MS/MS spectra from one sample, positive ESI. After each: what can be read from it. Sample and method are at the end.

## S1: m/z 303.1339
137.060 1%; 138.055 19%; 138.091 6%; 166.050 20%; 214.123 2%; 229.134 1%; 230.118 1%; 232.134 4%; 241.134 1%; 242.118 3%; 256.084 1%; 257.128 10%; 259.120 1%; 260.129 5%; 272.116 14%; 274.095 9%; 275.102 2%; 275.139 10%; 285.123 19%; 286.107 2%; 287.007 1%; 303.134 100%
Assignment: Ion C16H19N2O4+, likely [M+H]+ of C16H18N2O4; structure open. Estimated probability 0.86. Retention 3.2 min.
Peaks: 303.134 precursor; 286.107 C16H16NO4+; 285.123 C16H17N2O3+; 275.139 C15H19N2O3+; 275.102 C14H15N2O4+; 274.095 C14H14N2O4+•; 272.116 C15H16N2O3+•; 260.129 C15H18NO3+; 257.128 C15H17N2O2+; 242.118 C15H16NO2+; 241.134 C15H17N2O+; 232.134 C14H18NO2+; 214.123 C14H16NO+; 166.050 C8H8NO3+; 138.091 C8H12NO+; 138.055 C7H8NO2+; 137.060 C8H9O2+

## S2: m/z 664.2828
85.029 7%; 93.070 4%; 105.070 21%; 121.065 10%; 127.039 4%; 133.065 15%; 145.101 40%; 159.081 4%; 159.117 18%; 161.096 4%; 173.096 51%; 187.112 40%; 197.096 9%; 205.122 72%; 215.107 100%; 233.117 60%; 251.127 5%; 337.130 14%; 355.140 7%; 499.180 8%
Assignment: Ion C29H46NO16+, likely [M+NH4]+ of C29H42O16; structure open. Estimated probability 0.94. Retention 3.2 min.
Peaks: 499.180 C23H31O12+; 355.140 C17H23O8+; 337.130 C17H21O7+; 251.127 C14H19O4+; 233.117 C14H17O3+; 215.107 C14H15O2+; 205.122 C13H17O2+; 197.096 C14H13O+; 187.112 C13H15O+; 173.096 C12H13O+; 161.096 C11H13O+; 159.117 C12H15+; 145.101 C11H13+; 133.065 C9H9O+; 121.065 C8H9O+; 105.070 C8H9+; 85.029 C4H5O2+

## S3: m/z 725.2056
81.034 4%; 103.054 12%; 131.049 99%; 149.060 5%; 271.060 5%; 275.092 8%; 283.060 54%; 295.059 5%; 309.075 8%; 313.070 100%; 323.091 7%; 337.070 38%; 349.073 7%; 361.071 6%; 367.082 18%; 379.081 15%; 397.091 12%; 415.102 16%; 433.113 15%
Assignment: Ion C36H37O16+, likely [M+H]+ of C36H36O16; structure open. Class: Flavonoids. Estimated probability 0.94. Retention 3.1 min.
Peaks: 433.113 C21H21O10+; 415.102 C21H19O9+; 397.091 C21H17O8+; 379.081 C21H15O7+; 367.082 C20H15O7+; 361.071 C21H13O6+; 337.070 C19H13O6+; 323.091 C19H15O5+; 313.070 C17H13O6+; 309.075 C18H13O5+; 295.059 C17H11O5+; 283.060 C16H11O5+; 275.092 C15H15O5+; 271.060 C15H11O5+; 149.060 C9H9O2+; 131.049 C9H7O+; 103.054 C8H7+
Ranked candidates for C36H36O16 [M+H]+: O=C(C=Cc1ccccc1)OCC1OC(OC2C(c3c(O)cc4oc(-c5ccc(O)cc5)cc(=O)c4c3O)OC(CO)C(O)C2O)C(O)C(O)C1O (in silico), p=9%; O=C(C=Cc1ccccc1)OCC1OC(Oc2cc3oc(-c4ccc(O)cc4)cc(=O)c3c(O)c2C2OC(CO)C(O)C(O)C2O)C(O)C(O)C1O (in silico), p=7%; none of these, p=84%

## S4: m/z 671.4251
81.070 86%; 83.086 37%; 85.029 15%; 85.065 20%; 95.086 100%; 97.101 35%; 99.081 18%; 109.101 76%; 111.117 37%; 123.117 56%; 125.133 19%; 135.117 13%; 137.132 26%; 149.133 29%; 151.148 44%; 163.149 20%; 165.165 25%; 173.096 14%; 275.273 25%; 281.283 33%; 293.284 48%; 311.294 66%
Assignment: Ion C32H63O14+, likely [M+H]+ of C32H62O14; structure open. Estimated probability 0.95. Retention 3.2 min.
Peaks: 311.294 C20H39O2+; 293.284 C20H37O+; 281.283 C19H37O+; 275.273 C20H35+; 173.096 C12H13O+; 165.165 C12H21+; 163.149 C12H19+; 151.148 C11H19+; 149.133 C11H17+; 137.132 C10H17+; 135.117 C10H15+; 125.133 C9H17+; 123.117 C9H15+; 111.117 C8H15+; 109.101 C8H13+; 99.081 C6H11O+; 97.101 C7H13+; 95.086 C7H11+; 85.065 C5H9O+; 85.029 C4H5O2+; 83.086 C6H11+; 81.070 C6H9+

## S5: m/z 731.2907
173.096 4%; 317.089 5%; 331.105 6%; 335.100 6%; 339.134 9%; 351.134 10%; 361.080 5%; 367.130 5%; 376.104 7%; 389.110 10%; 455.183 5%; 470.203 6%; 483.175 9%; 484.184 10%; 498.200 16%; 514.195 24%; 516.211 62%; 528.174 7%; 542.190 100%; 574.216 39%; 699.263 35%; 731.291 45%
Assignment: Level 4: C29H51N2O17S+. Retention 3.0 min.
Peaks: 731.291 precursor; 699.263 C28H47N2O16S+; 574.216 C22H40NO14S+; 542.190 C21H36NO13S+; 528.174 C20H34NO13S+; 514.195 C20H36NO12S+; 498.200 C20H36NO11S+; 484.184 C19H34NO11S+; 483.175 C16H35O14S+; 470.203 C22H32NO10+; 376.104 C18H18NO8+; 367.130 C20H19N2O5+; 351.134 C20H19N2O4+; 339.134 C19H19N2O4+; 335.100 C10H23O10S+; 331.105 C11H23O9S+; 317.089 C10H21O9S+; 173.096 C12H13O+

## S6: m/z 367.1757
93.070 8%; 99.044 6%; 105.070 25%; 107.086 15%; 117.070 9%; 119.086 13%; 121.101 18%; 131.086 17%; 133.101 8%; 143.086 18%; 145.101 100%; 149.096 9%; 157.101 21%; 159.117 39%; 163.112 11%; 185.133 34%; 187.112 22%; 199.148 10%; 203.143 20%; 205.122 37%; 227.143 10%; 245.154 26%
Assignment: The ion is C19H27O7+. Estimated probability 0.99. Retention 3.1 min.
Peaks: 245.154 C16H21O2+; 227.143 C16H19O+; 205.122 C13H17O2+; 203.143 C14H19O+; 199.148 C15H19+; 187.112 C13H15O+; 185.133 C14H17+; 163.112 C11H15O+; 159.117 C12H15+; 157.101 C12H13+; 149.096 C10H13O+; 145.101 C11H13+; 143.086 C11H11+; 133.101 C10H13+; 131.086 C10H11+; 121.101 C9H13+; 119.086 C9H11+; 117.070 C9H9+; 107.086 C8H11+; 105.070 C8H9+; 99.044 C5H7O2+; 93.070 C7H9+

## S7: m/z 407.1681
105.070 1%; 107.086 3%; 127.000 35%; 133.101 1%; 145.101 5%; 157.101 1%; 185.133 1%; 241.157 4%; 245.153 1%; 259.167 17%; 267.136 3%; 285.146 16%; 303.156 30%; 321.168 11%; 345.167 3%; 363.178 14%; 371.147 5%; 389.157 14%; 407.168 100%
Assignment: Ion C19H28NaO8+, likely [M+Na]+ of C19H28O8; structure open. Estimated probability 0.99. Retention 3.3 min.
Peaks: 407.168 precursor; 389.157 C19H26NaO7+; 363.178 C18H28NaO6+; 345.167 C18H26NaO5+; 321.168 C16H26NaO5+; 303.156 C16H24NaO4+; 285.146 C16H22NaO3+; 267.136 C16H20NaO2+; 259.167 C15H24NaO2+; 241.157 C15H22NaO+; 157.101 C12H13+; 145.101 C11H13+; 127.000 C3H4NaO4+; 107.086 C8H11+

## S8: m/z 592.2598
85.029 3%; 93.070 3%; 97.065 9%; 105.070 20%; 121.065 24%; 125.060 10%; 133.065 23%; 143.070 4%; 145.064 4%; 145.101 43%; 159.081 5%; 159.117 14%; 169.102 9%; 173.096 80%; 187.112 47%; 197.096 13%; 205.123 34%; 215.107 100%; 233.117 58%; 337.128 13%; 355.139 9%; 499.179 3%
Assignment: The ion is C26H42NO14+. Estimated probability 0.95. Retention 3.2 min.
Peaks: 355.139 C17H23O8+; 337.128 C17H21O7+; 233.117 C14H17O3+; 215.107 C14H15O2+; 205.123 C13H17O2+; 197.096 C14H13O+; 187.112 C13H15O+; 173.096 C12H13O+; 169.102 C13H13+; 159.117 C12H15+; 159.081 C11H11O+; 145.101 C11H13+; 133.065 C9H9O+; 125.060 C7H9O2+; 121.065 C8H9O+; 105.070 C8H9+; 97.065 C6H9O+

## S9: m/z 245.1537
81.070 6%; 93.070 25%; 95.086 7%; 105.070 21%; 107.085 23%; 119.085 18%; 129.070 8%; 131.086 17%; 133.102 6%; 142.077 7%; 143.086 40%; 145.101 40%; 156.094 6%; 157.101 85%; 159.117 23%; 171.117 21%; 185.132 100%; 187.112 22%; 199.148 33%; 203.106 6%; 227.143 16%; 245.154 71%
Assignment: The ion is C16H21O2+. Estimated probability 1.00. Co-elutes with S6, which gives this ion as a fragment: possibly formed in the source. Retention 3.1 min.
Peaks: 245.154 precursor; 227.143 C16H19O+; 203.106 C13H15O2+; 199.148 C15H19+; 187.112 C13H15O+; 185.132 C14H17+; 171.117 C13H15+; 159.117 C12H15+; 157.101 C12H13+; 145.101 C11H13+; 143.086 C11H11+; 133.102 C10H13+; 131.086 C10H11+; 129.070 C10H9+; 119.085 C9H11+; 107.085 C8H11+; 105.070 C8H9+; 95.086 C7H11+; 93.070 C7H9+; 81.070 C6H9+

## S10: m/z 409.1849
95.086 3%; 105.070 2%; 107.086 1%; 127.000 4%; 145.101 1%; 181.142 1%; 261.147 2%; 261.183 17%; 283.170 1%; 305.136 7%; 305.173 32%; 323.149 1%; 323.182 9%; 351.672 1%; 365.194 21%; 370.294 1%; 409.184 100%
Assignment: Ion C19H30NaO8+, likely [M+Na]+ of C19H30O8; structure open. Estimated probability 0.97. Retention 3.2 min.
Peaks: 409.184 precursor; 365.194 C18H30NaO6+; 323.182 C16H28NaO5+; 323.149 C17H23O6+; 305.173 C16H26NaO4+; 305.136 C15H22NaO5+; 261.183 C15H26NaO2+; 145.101 C11H13+; 127.000 C3H4NaO4+; 105.070 C8H9+; 95.086 C7H11+

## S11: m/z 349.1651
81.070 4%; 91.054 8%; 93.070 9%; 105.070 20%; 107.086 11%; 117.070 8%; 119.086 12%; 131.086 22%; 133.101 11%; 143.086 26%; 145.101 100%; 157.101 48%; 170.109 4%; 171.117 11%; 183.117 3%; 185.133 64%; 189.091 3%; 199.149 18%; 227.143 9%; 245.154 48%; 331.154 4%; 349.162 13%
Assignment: Tentative composition C19H25O6+. Estimated probability 0.51. Retention 3.2 min.
Peaks: 349.162 precursor; 331.154 C19H23O5+; 245.154 C16H21O2+; 227.143 C16H19O+; 199.149 C15H19+; 185.133 C14H17+; 171.117 C13H15+; 157.101 C12H13+; 145.101 C11H13+; 143.086 C11H11+; 133.101 C10H13+; 131.086 C10H11+; 119.086 C9H11+; 117.070 C9H9+; 107.086 C8H11+; 105.070 C8H9+; 93.070 C7H9+; 91.054 C7H7+

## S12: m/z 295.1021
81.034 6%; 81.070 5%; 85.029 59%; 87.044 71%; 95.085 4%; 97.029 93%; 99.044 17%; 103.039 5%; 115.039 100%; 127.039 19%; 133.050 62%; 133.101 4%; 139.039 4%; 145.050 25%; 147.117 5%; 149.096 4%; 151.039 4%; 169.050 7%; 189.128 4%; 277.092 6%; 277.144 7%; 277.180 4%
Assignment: The ion is C11H19O9+. Estimated probability 1.00. Retention 3.2 min.
Peaks: 277.092 C11H17O8+; 169.050 C8H9O4+; 145.050 C6H9O4+; 139.039 C7H7O3+; 133.050 C5H9O4+; 127.039 C6H7O3+; 115.039 C5H7O3+; 103.039 C4H7O3+; 99.044 C5H7O2+; 97.029 C5H5O2+; 87.044 C4H7O2+; 85.029 C4H5O2+; 81.070 C6H9+; 81.034 C5H5O+

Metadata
Sample origin: Cucumis melo
Instrument: Q Exactive
Sample: material: leaf 4; treatment: Bacillus FZB42
Project: bacterized plants
Keywords: Bacterized plants
MassIVE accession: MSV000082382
